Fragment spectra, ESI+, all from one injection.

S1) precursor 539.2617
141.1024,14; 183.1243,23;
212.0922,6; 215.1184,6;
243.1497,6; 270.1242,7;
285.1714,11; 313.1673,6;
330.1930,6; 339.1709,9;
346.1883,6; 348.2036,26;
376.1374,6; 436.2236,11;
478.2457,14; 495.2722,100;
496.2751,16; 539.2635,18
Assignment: C27H35N6O6+; most likely C27H34N6O6 as [M+H]+. No structure assigned. Estimated probability 0.95. Retention 3.5 min.
Peak formulas, by exact mass: 539.2635 = C27H35N6O6+ precursor; 495.2722 = C26H35N6O4+ loss of CO2; 478.2457 = C26H32N5O4+ loss of CH3NO2; 436.2236 = C25H30N3O4+; 348.2036 = C17H26N5O3+; 346.1883 = C17H24N5O3+; 339.1709 = C20H23N2O3+; 330.1930 = C17H24N5O2+; 285.1714 = C16H21N4O+; 270.1242 = C15H16N3O2+; 243.1497 = C15H19N2O+; 215.1184 = C13H15N2O+; 212.0922 = C10H14NO4+; 183.1243 = C8H15N4O+; 141.1024 = C7H13N2O+

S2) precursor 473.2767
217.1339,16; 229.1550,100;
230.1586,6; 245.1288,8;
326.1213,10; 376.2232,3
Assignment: C25H37N4O5+; most likely C25H36N4O5 as [M+H]+. No structure assigned. Estimated probability 0.99. Retention 3.5 min.
Peak formulas, by exact mass: 245.1288 = C14H17N2O2+; 229.1550 = C11H21N2O3+; 217.1339 = C13H17N2O+
Structure candidates for C25H36N4O5 [M+H]+, most likely first: CCC(C)C(NC(=O)C1CCCN1C(=O)C(Cc1ccccc1)NC(=O)C1CCCN1)C(=O)O (in silico) (0.19); CC(C)CC(NC(=O)C1CCCN1C(=O)C(Cc1ccccc1)NC(=O)C1CCCN1)C(=O)O (in silico) (0.03); other (0.78)

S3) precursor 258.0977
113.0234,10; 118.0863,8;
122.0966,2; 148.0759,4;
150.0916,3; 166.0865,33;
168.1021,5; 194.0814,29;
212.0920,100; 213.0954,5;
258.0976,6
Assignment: C11H16NO6+; most likely C11H15NO6 as [M+H]+. No structure assigned. Estimated probability 0.94. Retention 3.5 min.
Peak formulas, by exact mass: 258.0976 = C11H16NO6+ precursor; 212.0920 = C10H14NO4+ loss of CH2O2; 194.0814 = C10H12NO3+ loss of CH2O2 + H2O; 168.1021 = C9H14NO2+ loss of C2H2O4; 166.0865 = C9H12NO2+ loss of C2H4O4; 118.0863 = C5H12NO2+; 113.0234 = C5H5O3+

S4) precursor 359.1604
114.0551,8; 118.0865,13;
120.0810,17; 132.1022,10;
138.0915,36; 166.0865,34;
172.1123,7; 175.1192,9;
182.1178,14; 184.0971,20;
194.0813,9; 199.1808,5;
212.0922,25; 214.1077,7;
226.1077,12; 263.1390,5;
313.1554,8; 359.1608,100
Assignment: Ion formula probably C19H23N2O5+. Estimated probability 0.75. Retention 3.5 min.
Peak formulas, by exact mass: 359.1608 = C19H23N2O5+ precursor; 313.1554 = C18H21N2O3+ loss of CH2O2; 263.1390 = C14H19N2O3+ loss of C5H4O2; 226.1077 = C11H16NO4+; 214.1077 = C10H16NO4+; 212.0922 = C10H14NO4+; 194.0813 = C10H12NO3+; 184.0971 = C9H14NO3+; 182.1178 = C10H16NO2+; 172.1123 = C12H14N+; 166.0865 = C9H12NO2+; 138.0915 = C8H12NO+; 132.1022 = C6H14NO2+; 118.0865 = C5H12NO2+; 114.0551 = C5H8NO2+

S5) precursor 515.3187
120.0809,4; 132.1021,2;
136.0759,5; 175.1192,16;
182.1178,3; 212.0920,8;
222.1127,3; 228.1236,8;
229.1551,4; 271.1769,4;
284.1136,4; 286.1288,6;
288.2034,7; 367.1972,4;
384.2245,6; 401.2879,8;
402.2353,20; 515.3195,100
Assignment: C23H43N6O7+; most likely C23H42N6O7 as [M+H]+. No structure assigned. Estimated probability 0.95. Retention 3.5 min.
Peak formulas, by exact mass: 515.3195 = C23H43N6O7+ precursor; 402.2353 = C17H32N5O6+; 401.2879 = C18H37N6O4+; 384.2245 = C17H30N5O5+; 367.1972 = C17H27N4O5+; 288.2034 = C12H26N5O3+; 286.1288 = C13H20NO6+; 284.1136 = C13H18NO6+; 271.1769 = C12H23N4O3+; 229.1551 = C11H21N2O3+; 228.1236 = C11H18NO4+; 222.1127 = C12H16NO3+; 212.0920 = C10H14NO4+; 182.1178 = C10H16NO2+; 175.1192 = C6H15N4O2+; 132.1021 = C6H14NO2+

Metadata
Source: Rhizobacter sp. OV335
Acquired on: Q Exactive
Study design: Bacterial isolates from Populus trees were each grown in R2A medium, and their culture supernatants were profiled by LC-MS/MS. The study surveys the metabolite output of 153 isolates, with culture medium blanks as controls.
Medium: R2A
Strain: Rhizobacter sp. OV335
Material: culture supernatant
Extract: methanol-water (1:1)
Method: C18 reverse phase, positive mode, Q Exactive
Dataset: Populus trees 153 microbial isolates
Tags: Populus tree, Plant-microbiome
